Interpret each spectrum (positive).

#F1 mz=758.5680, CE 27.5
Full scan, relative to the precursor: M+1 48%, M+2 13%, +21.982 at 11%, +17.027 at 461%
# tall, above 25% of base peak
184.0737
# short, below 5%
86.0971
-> [M+H]+ of PC 34:2, C42H80NO8P. It comes off at 10.5 min.
Peak formulas, by exact mass: 184.0737 = C5H15NO4P+; 86.0971 = C5H12N+

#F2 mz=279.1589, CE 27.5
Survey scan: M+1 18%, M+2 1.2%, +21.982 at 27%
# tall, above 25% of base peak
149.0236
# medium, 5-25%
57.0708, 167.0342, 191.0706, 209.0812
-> C16H23O4+; most likely C16H22O4 as [M+H]+. No structure assigned. Class: Benzene and substituted derivatives. It comes off at 10.5 min.
Peak formulas, by exact mass: 209.0812 = C11H13O4+ (loss of C5H10); 191.0706 = C11H11O3+ (loss of C5H12O); 167.0342 = C8H7O4+; 149.0236 = C8H5O3+; 57.0708 = C4H9+
Possible structures for C16H22O4 [M+H]+ (probability): 2-O-pentan-2-yl 1-O-propyl benzene-1,2-dicarboxylate, CCCOC(=O)c1ccccc1C(=O)OC(C)CCC, p=0.06; Dibutyl phthalate, CCCCOC(=O)c1ccccc1C(=O)OCCCC, p=0.04; Diisobutyl phthalate, CC(C)COC(=O)c1ccccc1C(=O)OCC(C)C, p=0.03; none of these, p=0.87

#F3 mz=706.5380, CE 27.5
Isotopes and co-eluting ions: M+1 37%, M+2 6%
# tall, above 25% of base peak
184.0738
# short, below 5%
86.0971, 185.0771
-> C38H77NO8P+; most likely C38H76NO8P as [M+H]+. No structure assigned. Class: Glycerophospholipids. It comes off at 10.5 min.
Peak formulas, by exact mass: 184.0738 = C5H15NO4P+

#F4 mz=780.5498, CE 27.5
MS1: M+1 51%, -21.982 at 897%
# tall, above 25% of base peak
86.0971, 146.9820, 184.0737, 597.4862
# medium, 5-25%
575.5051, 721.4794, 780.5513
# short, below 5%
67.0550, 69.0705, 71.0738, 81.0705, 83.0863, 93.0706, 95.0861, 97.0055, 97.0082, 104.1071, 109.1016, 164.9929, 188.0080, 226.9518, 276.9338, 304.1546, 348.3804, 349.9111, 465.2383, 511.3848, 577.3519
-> C42H80NNaO8P+; most likely C42H80NO8P as [M+Na]+. No structure assigned. Class: Glycerophospholipids. It comes off at 10.5 min.
Peak formulas, by exact mass: 780.5513 = C42H80NNaO8P+ precursor; 721.4794 = C39H71NaO8P+ (loss of C3H9N); 575.5051 = C37H67O4+; 146.9820 = C2H5NaO4P+; 95.0861 = C7H11+; 86.0971 = C5H12N+

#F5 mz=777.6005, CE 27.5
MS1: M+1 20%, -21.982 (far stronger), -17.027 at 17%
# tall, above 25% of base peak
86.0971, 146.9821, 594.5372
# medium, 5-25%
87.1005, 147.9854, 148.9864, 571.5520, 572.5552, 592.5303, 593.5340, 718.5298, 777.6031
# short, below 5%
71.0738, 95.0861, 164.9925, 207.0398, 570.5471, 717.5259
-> Not annotated. It comes off at 10.5 min.

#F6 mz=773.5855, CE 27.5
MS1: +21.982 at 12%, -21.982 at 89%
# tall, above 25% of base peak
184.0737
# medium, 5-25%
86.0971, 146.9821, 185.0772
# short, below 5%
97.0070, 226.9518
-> No annotation. It comes off at 10.5 min.

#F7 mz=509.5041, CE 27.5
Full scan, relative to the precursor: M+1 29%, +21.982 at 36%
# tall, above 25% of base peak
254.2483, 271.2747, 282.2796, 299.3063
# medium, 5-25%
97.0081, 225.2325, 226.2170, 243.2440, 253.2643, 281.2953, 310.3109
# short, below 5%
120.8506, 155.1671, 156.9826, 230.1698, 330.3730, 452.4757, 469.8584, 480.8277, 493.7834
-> C32H65N2O2+; most likely C32H64N2O2 as [M+H]+. No structure assigned. Class: Fatty Acyls. It comes off at 10.5 min.
Peak formulas, by exact mass: 310.3109 = C20H40NO+; 299.3063 = C18H39N2O+; 282.2796 = C18H36NO+; 281.2953 = C18H37N2+; 271.2747 = C16H35N2O+; 254.2483 = C16H32NO+; 253.2643 = C16H33N2+; 243.2440 = C14H31N2O+; 226.2170 = C14H28NO+; 225.2325 = C14H29N2+
Possible structures for C32H64N2O2 [M+H]+ (probability): N-[2-(tetradecanoylamino)ethyl]hexadecanamide, CCCCCCCCCCCCCCCC(=O)NCCNC(=O)CCCCCCCCCCCCC, p=0.50; none of these, p=0.50

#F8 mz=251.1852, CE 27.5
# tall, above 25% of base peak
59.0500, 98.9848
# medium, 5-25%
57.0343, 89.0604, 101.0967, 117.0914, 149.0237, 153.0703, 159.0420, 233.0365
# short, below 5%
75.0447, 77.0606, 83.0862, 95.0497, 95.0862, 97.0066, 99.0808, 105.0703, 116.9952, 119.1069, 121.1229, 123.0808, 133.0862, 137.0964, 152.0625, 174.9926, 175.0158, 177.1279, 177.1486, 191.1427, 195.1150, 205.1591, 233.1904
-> C12H27O5+; most likely C12H26O5 as [M+H]+. No structure assigned. Class: Organooxygen compounds. It comes off at 10.5 min.
Peak formulas, by exact mass: 117.0914 = C6H13O2+; 101.0967 = C6H13O+; 95.0497 = C6H7O+; 89.0604 = C4H9O2+; 83.0862 = C6H11+; 59.0500 = C3H7O+; 57.0343 = C3H5O+
Possible structures for C12H26O5 [M+H]+ (probability): Tetrapropylene glycol, CC(O)COC(C)COC(C)COC(C)CO, p=0.31; 1-[2-[2-(2-hydroxypropoxy)propoxy]propoxy]propan-2-ol, CC(O)COCC(C)OCC(C)OCC(C)O, p=0.06; 3-[3-[3-(3-hydroxypropoxy)propoxy]propoxy]propan-1-ol, OCCCOCCCOCCCOCCCO, p=0.05; CC(O)COC(C)COCC(C)OCC(C)O, p=0.03; none of these, p=0.55

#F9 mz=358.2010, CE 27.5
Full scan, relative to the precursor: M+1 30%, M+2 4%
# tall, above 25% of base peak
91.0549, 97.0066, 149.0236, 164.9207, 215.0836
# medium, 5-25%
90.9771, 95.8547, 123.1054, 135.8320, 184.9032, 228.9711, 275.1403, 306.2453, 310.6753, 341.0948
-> Unknown. It comes off at 10.6 min.

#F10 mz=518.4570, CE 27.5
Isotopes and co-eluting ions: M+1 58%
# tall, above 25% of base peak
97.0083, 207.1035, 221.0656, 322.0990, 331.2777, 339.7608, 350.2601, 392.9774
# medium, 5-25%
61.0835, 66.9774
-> Not annotated. It comes off at 10.6 min.

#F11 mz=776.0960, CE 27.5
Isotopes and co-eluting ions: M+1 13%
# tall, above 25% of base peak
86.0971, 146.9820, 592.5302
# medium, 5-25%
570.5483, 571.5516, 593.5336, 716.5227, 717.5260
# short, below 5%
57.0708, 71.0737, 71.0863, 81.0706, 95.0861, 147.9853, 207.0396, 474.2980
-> Unassigned. It comes off at 10.6 min.

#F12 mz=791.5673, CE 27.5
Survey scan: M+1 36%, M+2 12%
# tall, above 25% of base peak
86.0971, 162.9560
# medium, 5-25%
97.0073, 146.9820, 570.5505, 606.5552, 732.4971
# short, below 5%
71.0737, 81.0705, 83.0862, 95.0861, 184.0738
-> No confident match or formula. It comes off at 10.6 min.

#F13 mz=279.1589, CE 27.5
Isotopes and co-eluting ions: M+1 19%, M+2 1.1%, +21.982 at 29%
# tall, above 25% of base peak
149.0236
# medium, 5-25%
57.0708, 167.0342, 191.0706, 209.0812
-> C16H23O4+; most likely C16H22O4 as [M+H]+. No structure assigned. Class: Benzene and substituted derivatives. It comes off at 10.6 min.
Peak formulas, by exact mass: 209.0812 = C11H13O4+ (loss of C5H10); 191.0706 = C11H11O3+ (loss of C5H12O); 167.0342 = C8H7O4+; 149.0236 = C8H5O3+; 57.0708 = C4H9+
Possible structures for C16H22O4 [M+H]+ (probability): 2-O-pentan-2-yl 1-O-propyl benzene-1,2-dicarboxylate, CCCOC(=O)c1ccccc1C(=O)OC(C)CCC, p=0.06; Dibutyl phthalate, CCCCOC(=O)c1ccccc1C(=O)OCCCC, p=0.04; Diisobutyl phthalate, CC(C)COC(=O)c1ccccc1C(=O)OCC(C)C, p=0.03; none of these, p=0.87

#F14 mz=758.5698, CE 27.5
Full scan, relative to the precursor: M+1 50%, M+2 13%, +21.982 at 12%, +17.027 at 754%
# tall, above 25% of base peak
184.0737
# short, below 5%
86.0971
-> [M+H]+ of PC 34:2, C42H80NO8P. It comes off at 10.6 min.
Peak formulas, by exact mass: 184.0737 = C5H15NO4P+; 86.0971 = C5H12N+

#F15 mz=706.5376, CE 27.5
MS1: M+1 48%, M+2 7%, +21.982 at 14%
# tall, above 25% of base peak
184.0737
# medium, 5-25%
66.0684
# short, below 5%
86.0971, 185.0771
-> Level 3: PC 30:0 | C38H76NO8P | [M+H]+. It comes off at 10.7 min.
Peak formulas, by exact mass: 184.0737 = C5H15NO4P+; 86.0971 = C5H12N+

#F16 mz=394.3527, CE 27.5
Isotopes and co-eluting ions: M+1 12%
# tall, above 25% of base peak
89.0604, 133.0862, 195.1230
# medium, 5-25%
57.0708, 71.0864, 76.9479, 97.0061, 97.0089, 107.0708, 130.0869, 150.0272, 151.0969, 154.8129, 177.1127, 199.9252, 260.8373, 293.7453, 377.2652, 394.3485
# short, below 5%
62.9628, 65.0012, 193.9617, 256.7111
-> C21H48NO5+; most likely C21H44O5 as [M+NH4]+. No structure assigned. Class: Organooxygen compounds. It comes off at 10.7 min.
Peak formulas, by exact mass: 195.1230 = C8H19O5+; 151.0969 = C6H15O4+; 107.0708 = C4H11O3+; 71.0864 = C5H11+; 57.0708 = C4H9+
Possible structures for C21H44O5 [M+NH4]+ (probability): 2-[2-[2-(2-tridecoxyethoxy)ethoxy]ethoxy]ethanol, CCCCCCCCCCCCCOCCOCCOCCOCCO, p=0.13; 2-[2-[2-(2-tridecan-7-yloxyethoxy)ethoxy]ethoxy]ethanol, CCCCCCC(CCCCCC)OCCOCCOCCOCCO, p=0.06; CCCCCCCCCCCC(C)OCCOCCOCCOCCO (in silico), p=0.04; none of these, p=0.77

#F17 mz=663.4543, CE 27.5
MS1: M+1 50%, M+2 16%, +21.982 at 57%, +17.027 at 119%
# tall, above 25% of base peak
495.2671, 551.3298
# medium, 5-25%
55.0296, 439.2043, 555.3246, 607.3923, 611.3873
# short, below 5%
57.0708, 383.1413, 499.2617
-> Neutral formula C42H63O4P ([M+H]+); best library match Tris(2,4-di-tert-butylphenyl)phosphate, SMILES CC(C)(C)c1ccc(OP(=O)(Oc2ccc(C(C)(C)C)cc2C(C)(C)C)Oc2ccc(C(C)(C)C)cc2C(C)(C)C)c(C(C)(C)C)c1. Stereochemistry is not determined. Belongs to Organic phosphoric acids and derivatives. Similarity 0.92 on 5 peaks. It comes off at 10.7 min.
Peak formulas, by exact mass: 607.3923 = C38H56O4P+ (loss of C4H8); 551.3298 = C34H48O4P+; 495.2671 = C30H40O4P+; 439.2043 = C26H32O4P+; 383.1413 = C22H24O4P+

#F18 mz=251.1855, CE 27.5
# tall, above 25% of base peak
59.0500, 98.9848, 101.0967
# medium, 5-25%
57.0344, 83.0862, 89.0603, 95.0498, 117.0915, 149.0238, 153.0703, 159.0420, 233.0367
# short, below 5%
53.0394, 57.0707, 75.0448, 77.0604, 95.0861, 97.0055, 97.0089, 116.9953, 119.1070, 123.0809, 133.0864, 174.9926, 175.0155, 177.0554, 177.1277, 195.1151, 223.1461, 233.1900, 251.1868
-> C12H27O5+; most likely C12H26O5 as [M+H]+. No structure assigned. Class: Organooxygen compounds. It comes off at 10.7 min.
Peak formulas, by exact mass: 251.1868 = C12H27O5+ precursor; 117.0915 = C6H13O2+; 101.0967 = C6H13O+; 95.0498 = C6H7O+; 89.0603 = C4H9O2+; 83.0862 = C6H11+; 59.0500 = C3H7O+; 57.0707 = C4H9+; 57.0344 = C3H5O+
Possible structures for C12H26O5 [M+H]+ (probability): Tetrapropylene glycol, CC(O)COC(C)COC(C)COC(C)CO, p=0.31; 1-[2-[2-(2-hydroxypropoxy)propoxy]propoxy]propan-2-ol, CC(O)COCC(C)OCC(C)OCC(C)O, p=0.06; 3-[3-[3-(3-hydroxypropoxy)propoxy]propoxy]propan-1-ol, OCCCOCCCOCCCOCCCO, p=0.05; CC(O)COC(C)COCC(C)OCC(C)O, p=0.03; none of these, p=0.55

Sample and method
Organism or sample type: Homo sapiens
Acquired on: Thermo Q Exactive Orbitrap
Extract: ACN phase
Method: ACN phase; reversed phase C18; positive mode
Strain: TERT-hWA
Material: Adipocyte spheroids
Time: day 6
Treatment: adipogenic differentiation cocktail
Title: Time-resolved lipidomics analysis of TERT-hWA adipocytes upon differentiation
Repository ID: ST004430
